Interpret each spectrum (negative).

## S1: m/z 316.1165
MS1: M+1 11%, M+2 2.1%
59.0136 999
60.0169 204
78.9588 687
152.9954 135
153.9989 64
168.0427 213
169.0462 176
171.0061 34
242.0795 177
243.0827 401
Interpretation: C8H20NO6P, seen as [M+CH3COO]-; assigned to Glycero-3-phosphocholine, C[N+](C)(C)CCOP(=O)([O-])OCC(O)CO. Likely class: Glycerophospholipids. Elutes at 710 s. Energy setting: 35.
Assigned peaks: 59.0136 C2H3O2-; 78.9588 O3P- metaphosphate; 152.9954 C3H6O5P- glycerophosphate minus water; 168.0427 C4H11NO4P-; 242.0795 C7H17NO6P- (*[N+](C)(C)CCOP(=O)([O-])OCC(O)CO)
Ranked candidates for C8H20NO6P [M+CH3COO]-: Glycero-3-phosphocholine, C[N+](C)(C)CCOP(=O)([O-])OCC(O)CO (0.95); not listed (0.05)

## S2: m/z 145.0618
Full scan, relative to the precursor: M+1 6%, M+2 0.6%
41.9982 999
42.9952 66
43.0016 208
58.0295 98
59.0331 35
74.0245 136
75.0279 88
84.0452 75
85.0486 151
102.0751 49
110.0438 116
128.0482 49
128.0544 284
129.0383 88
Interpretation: C5H9N2O3-; most likely C5H10N2O3 as [M-H]-. No structure assigned. Elutes at 710 s. Energy setting: 35.
Assigned peaks: 41.9982 CNO-; 58.0295 C2H4NO-; 74.0245 C2H4NO2-; 84.0452 C4H6NO-
Ranked candidates for C5H10N2O3 [M-H]-: Glutamine, NC(=O)CCC(N)C(=O)O (0.29); CC(=O)NCC(N)C(=O)O (0.04); not listed (0.67)

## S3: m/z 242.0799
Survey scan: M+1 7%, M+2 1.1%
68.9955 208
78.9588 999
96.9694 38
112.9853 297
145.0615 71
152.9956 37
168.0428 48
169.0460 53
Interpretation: Composition C7H17NO6P-; not identified further. May be an in-source fragment. Elutes at 711 s. Energy setting: 35.
Assigned peaks: 78.9588 O3P-; 168.0428 C4H11NO4P-

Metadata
Species: Homo sapiens
Mass spectrometer: Thermo Orbitrap Fusion Lumos Tribrid
Preparation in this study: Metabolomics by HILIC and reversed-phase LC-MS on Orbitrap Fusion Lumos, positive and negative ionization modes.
Sample: material: CAR-T cells; method: HILIC negative mode; health: leukemia, short-term responder to CD19 CAR T therapy; treatment: untreated control
Dataset: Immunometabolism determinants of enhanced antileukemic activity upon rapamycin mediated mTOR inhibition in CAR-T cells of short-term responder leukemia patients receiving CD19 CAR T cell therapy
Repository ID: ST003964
